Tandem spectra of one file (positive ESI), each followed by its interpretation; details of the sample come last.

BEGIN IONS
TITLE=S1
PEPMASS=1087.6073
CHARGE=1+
399.327 32
417.332 52
418.341 23
435.343 10
453.359 17
457.328 21
470.385 8
475.338 100
476.344 34
479.276 10
497.292 61
498.294 19
499.297 7
537.286 8
550.344 10
551.335 9
555.297 85
556.297 25
557.299 9
927.691 13
1007.650 36 C54H96NaO13S+ (loss of SO3)
1008.650 27
END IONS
Ion formula C54H96NaO16S2+; adduct and structure open. Class: Steroids and steroid derivatives. Confidence 0.97. Retention time: 271 s.

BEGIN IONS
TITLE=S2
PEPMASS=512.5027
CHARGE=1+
102.095 10
228.193 4
228.229 6
253.192 5
255.230 6 C16H31O2+
256.265 99 C16H34NO+
257.263 15
265.183 5
274.251 10 C19H32N+
274.277 16
283.208 5
283.264 100 C18H35O2+
284.272 26
285.252 8
311.285 11
313.300 5
369.209 5
441.325 7
442.328 4
509.349 6
510.297 8
512.502 47 precursor
END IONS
Ion formula C32H66NO3+; adduct and structure open. Confidence 0.94. Retention time: 454 s.

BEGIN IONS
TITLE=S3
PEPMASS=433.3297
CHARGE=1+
107.087 51 C8H11+
145.103 63
147.117 54 C11H15+
157.104 33
159.120 48
171.121 37
173.131 33 C13H17+
187.149 39 C14H19+
199.148 36 C15H19+
211.147 32 C16H19+
213.165 100 C16H21+
227.180 40 C17H23+
231.176 29 C16H23O+
253.194 62
269.189 32
271.206 62 C19H27O+
287.194 32
297.226 27
379.297 34 C27H39O+ (loss of 3 H2O)
397.306 84 C27H41O2+ (loss of 2 H2O)
415.321 43 C27H43O3+ (loss of H2O)
433.332 37 precursor
END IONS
Ion formula C27H45O4+; adduct and structure open. Class: Steroids and steroid derivatives. Confidence 1.00. Retention time: 255 s.

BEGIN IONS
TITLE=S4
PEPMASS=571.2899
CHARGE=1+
95.089 5
269.182 3
453.285 3
455.302 12
456.310 6
471.305 5
472.304 5
473.215 3
473.321 48 C27H46NaO5+ (loss of H2O4S)
474.323 13
475.327 5
487.303 4
489.312 31
490.325 12
491.332 100 C27H48NaO6+ (loss of SO3)
492.340 36
493.343 6
533.211 4
547.231 6
565.250 3
569.347 4
END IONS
Likely formula C27H48O9S ([M+Na]+, ion C27H48NaO9S+). Class: Steroids and steroid derivatives. Confidence 0.92. Retention time: 242 s.
Candidates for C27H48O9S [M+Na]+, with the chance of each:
5beta-scymnol sulfate, CC(CCC(O)C(CO)COS(=O)(=O)O)C1CCC2C3C(O)CC4CC(O)CCC4(C)C3CC(O)C12C 30%
not listed 70%

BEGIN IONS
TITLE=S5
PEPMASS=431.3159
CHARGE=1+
107.086 24 C8H11+
109.101 21 C8H13+
145.102 26 C11H13+
147.118 24 C11H15+
157.102 18 C12H13+
159.119 31
171.118 23 C13H15+
185.133 29 C14H17+
187.149 21 C14H19+
197.132 20 C15H17+
199.149 29 C15H19+
201.163 18 C15H21+
211.149 20 C16H19+
213.164 100 C16H21+
231.177 53
251.179 20
253.197 17
269.189 25 C19H25O+
311.238 52 C22H31O+
377.283 46 C27H37O+ (loss of 3 H2O)
395.293 54 C27H39O2+ (loss of 2 H2O)
396.300 17
END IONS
Ion formula C27H43O4+; adduct and structure open. Confidence 1.00. Retention time: 347 s.

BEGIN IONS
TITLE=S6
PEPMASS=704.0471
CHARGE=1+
338.775 5
361.013 5
482.945 5
601.990 13 C14H14F2NO23+
622.027 5
644.009 100 C15H16F2N3O23+ (loss of C3H5F)
644.980 8 C15H12F3N2O23+ (loss of C3H9N)
645.018 13 C16H16F3N2O22+ (loss of C2H5NO)
695.959 5
END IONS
Formula C18H20F3N3O23 ([M+H]+), rings plus double bonds: 9. No structure assigned. Retention time: 815 s.

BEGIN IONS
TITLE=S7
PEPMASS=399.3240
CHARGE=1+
105.068 34
107.086 59 C8H11+
119.087 33 C9H11+
133.103 59
135.119 46
145.103 76
147.119 98
159.116 92 C12H15+
161.133 100 C12H17+
173.134 45
175.153 36
185.134 34 C14H17+
187.149 54 C14H19+
199.150 66 C15H19+
201.165 72 C15H21+
213.164 68 C16H21+
215.178 49 C16H23+
227.181 32 C17H23+
255.208 43 C19H27+
273.220 36 C19H29O+
379.332 38
381.312 56 C27H41O+ (loss of H2O)
END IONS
Ion formula C27H43O2+; adduct and structure open. Class: Steroids and steroid derivatives. Confidence 0.99. Retention time: 347 s.

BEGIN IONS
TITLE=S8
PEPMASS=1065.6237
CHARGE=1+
381.314 15 C27H41O+
382.317 5
399.324 63 C27H43O2+
400.328 19
401.332 3
417.334 82 C27H45O3+
418.338 24
419.341 4
435.347 6
453.357 4
461.270 4
479.282 21
480.286 6
497.292 100
498.296 29
499.295 8
END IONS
Ion formula C54H97O16S2+; adduct and structure open. Class: Steroids and steroid derivatives. Confidence 1.00. Retention time: 277 s.
Candidates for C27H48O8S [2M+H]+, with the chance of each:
5b-Cyprinol sulfate, CC(CCCC(CO)COS(=O)(=O)O)C1CCC2C3C(O)CC4CC(O)CCC4(C)C3CC(O)C12C 24%
CC(CCCC(CO)COS(=O)(=O)O)C1CCC2C3C(O)CC4CC(O)CCC4(C)C3C(O)CC12C 7%
CC(CCCC(C)(O)COS(=O)(=O)O)C1CCC2C3C(O)CC4CC(O)CCC4(C)C3CC(O)C12C 3%
not listed 66%

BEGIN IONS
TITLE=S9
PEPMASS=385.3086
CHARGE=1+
105.072 36
107.084 48
109.104 36
121.101 51 C9H13+
133.102 40 C10H13+
145.100 46 C11H13+
147.117 78 C11H15+
159.118 65
161.132 49 C12H17+
171.115 38 C13H15+
173.135 39
175.148 35 C13H19+
185.132 71 C14H17+
187.148 75 C14H19+
199.149 61 C15H19+
201.163 69 C15H21+
211.148 36 C16H19+
213.165 62 C16H21+
215.182 36
227.177 33 C17H23+
241.195 42 C18H25+
367.296 100 C26H39O+ (loss of H2O)
END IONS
Ion formula C26H41O2+; adduct and structure open. Class: Steroids and steroid derivatives. Confidence 1.00. Retention time: 345 s.

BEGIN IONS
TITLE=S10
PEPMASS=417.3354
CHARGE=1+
107.085 53 C8H11+
109.102 56 C8H13+
133.102 58 C10H13+
145.099 56
147.117 100 C11H15+
159.117 74 C12H15+
161.133 63 C12H17+
173.135 49
185.133 34 C14H17+
187.147 53 C14H19+
199.149 49 C15H19+
201.163 35 C15H21+
213.165 61 C16H21+
215.179 47 C16H23+
227.182 48
253.195 38
255.209 60 C19H27+
289.208 35
381.311 95 C27H41O+ (loss of 2 H2O)
383.330 37
397.309 61
398.310 32
END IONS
Ion formula C27H45O3+; adduct and structure open. Class: Steroids and steroid derivatives. Confidence 1.00. Retention time: 345 s.

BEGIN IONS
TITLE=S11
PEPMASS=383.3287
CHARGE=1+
95.089 43
107.086 81 C8H11+
121.102 45 C9H13+
133.103 57
135.119 62
145.101 90 C11H13+
147.115 75 C11H15+
159.118 76 C12H15+
161.134 55
173.132 50 C13H17+
175.148 48 C13H19+
187.149 45 C14H19+
199.146 44
201.160 52
213.165 63 C16H21+
215.179 75 C16H23+
227.178 51 C17H23+
253.192 41
257.225 100 C19H29+
271.243 47 C20H31+
365.319 67 C27H41+ (loss of H2O)
383.329 46 precursor
END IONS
Ion formula C27H43O+; adduct and structure open. Class: Steroids and steroid derivatives. Confidence 0.99. Retention time: 423 s.

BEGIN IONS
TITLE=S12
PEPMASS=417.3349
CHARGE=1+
107.087 42 C8H11+
121.101 32 C9H13+
133.101 32 C10H13+
145.101 76 C11H13+
147.119 43
159.117 70 C12H15+
161.133 32 C12H17+
171.119 31
173.132 44 C13H17+
185.135 33
187.149 47 C14H19+
199.152 30
201.164 30 C15H21+
213.163 45 C16H21+
215.180 38 C16H23+
227.179 39 C17H23+
253.196 99
255.207 34
271.206 100 C19H27O+
299.237 36 C21H31O+
381.315 63 C27H41O+ (loss of 2 H2O)
399.325 78 C27H43O2+ (loss of H2O)
END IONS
Ion formula C27H45O3+; adduct and structure open. Class: Steroids and steroid derivatives. Confidence 1.00. Retention time: 264 s.

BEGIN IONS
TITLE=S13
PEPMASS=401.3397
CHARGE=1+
107.087 31
109.101 22 C8H13+
121.104 36
133.100 20 C10H13+
135.118 29
147.117 61 C11H15+
149.133 22 C11H17+
159.115 39
161.135 35
173.123 27
175.148 18 C13H19+
189.168 22
201.164 21 C15H21+
213.159 24
229.192 19
255.212 100 C19H27+
256.214 23
257.224 27 C19H29+
273.220 27 C19H29O+
383.330 67 C27H43O+ (loss of H2O)
384.338 18
401.338 19 precursor
END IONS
Ion formula C27H45O2+; adduct and structure open. Class: Steroids and steroid derivatives. Confidence 1.00. Retention time: 450 s.
Candidates, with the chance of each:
cholest-5-ene-3beta,7alpha,26-triol, CC(CO)CCCC(C)C1CCC2C3C(O)C=C4CC(O)CCC4(C)C3CCC12C as [M+H-H2O]+ 10%
5beta-cholestane-3alpha,7alpha,12alpha,26-tetrol, CC(CO)CCCC(C)C1CCC2C3C(O)CC4CC(O)CCC4(C)C3CC(O)C12C as [M+H-2H2O]+ 5%
CC(C)=CCC(O)C(C)C1CCC2C3CC=C4CC(O)CCC4(C)C3CCC12C as [M+H]+ 5%
25-epoxycholesterol, CC(CCC1OC1(C)C)C1CCC2C3CC=C4CC(O)CCC4(C)C3CCC12C as [M+H]+ 4%
not listed 76%

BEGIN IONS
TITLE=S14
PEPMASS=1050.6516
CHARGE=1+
273.223 8
383.325 10
397.349 12
401.340 45
402.342 13
415.358 9
417.333 17 C27H45O3+
441.336 9
454.388 30 C27H52NO4+
455.391 11
459.342 67 C29H47O4+
463.286 24
464.289 12
477.300 17
481.297 100
482.299 45
483.299 16
493.296 20
494.300 15
495.304 12
534.345 20
539.299 28
END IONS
Likely formula C27H48O7S ([2M+NH4]+, ion C54H100NO14S2+). Class: Steroids and steroid derivatives. This ion alone may not settle the call. Confidence 0.92. Retention time: 323 s.

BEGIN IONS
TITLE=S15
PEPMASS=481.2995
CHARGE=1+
107.087 49
145.103 96 C8H17S+
147.117 100 C11H15+
157.102 35 C12H13+
159.114 54
161.134 56
173.133 59 C13H17+
175.149 42 C13H19+
199.146 63 C15H19+
201.166 48 C12H25S+
213.165 64
215.177 35
227.178 36 C17H23+
253.193 51 C19H25+
255.202 50
257.225 36 C19H29+
271.204 36 C19H27O+
355.194 57
365.321 86 C24H45S+
369.205 35
383.328 65 C27H43O+ (loss of H2O4S)
463.287 77
END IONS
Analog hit: CARP toxin | CC(CCCC(CO)COS(=O)(=O)O)C1CCC2C3C(O)CC4CC(O)CCC4(C)C3CC(O)C12C | [M+H-H2O]+ | delta -34.0055 | -H2O2. That gives C27H45O5S+. The formula is firmer than the structure. Retention time: 336 s.

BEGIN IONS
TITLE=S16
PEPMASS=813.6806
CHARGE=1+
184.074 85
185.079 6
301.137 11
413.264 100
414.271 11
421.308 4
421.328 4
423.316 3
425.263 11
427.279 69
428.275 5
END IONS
sphingomyelin; SM 42:2;O2; C47H93N2O6P; [M+H]+. Sum composition; the individual chains are not resolved. Retention time: 499 s.

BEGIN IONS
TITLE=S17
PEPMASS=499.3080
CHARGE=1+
107.088 19
109.102 22 C8H13+
119.088 19 C6H15S+
121.103 24
133.101 25 C10H13+
145.101 28 C11H13+
147.118 58 C11H15+
149.134 24
159.115 32
161.134 56 C12H17+
175.149 26 C13H19+
213.163 38 C16H21+
231.174 26 C16H23O+
255.211 30 C19H27+
257.227 19 C19H29+
315.161 37 C16H27O4S+
365.320 63 C24H45S+
383.330 72 C24H47OS+
384.328 19
401.341 43 C27H45O2+ (loss of H2O4S)
463.287 100 C27H43O4S+ (loss of 2 H2O)
464.290 32
END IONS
Ion formula C27H47O6S+; adduct and structure open. Class: Steroids and steroid derivatives. Confidence 0.97. Retention time: 302 s.

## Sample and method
Source given for the study: animalia
Mass spectrometer: maXis
Preparation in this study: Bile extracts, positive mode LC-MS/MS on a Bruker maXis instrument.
Material: bile
Method: positive mode LC-MS/MS, maXis
Data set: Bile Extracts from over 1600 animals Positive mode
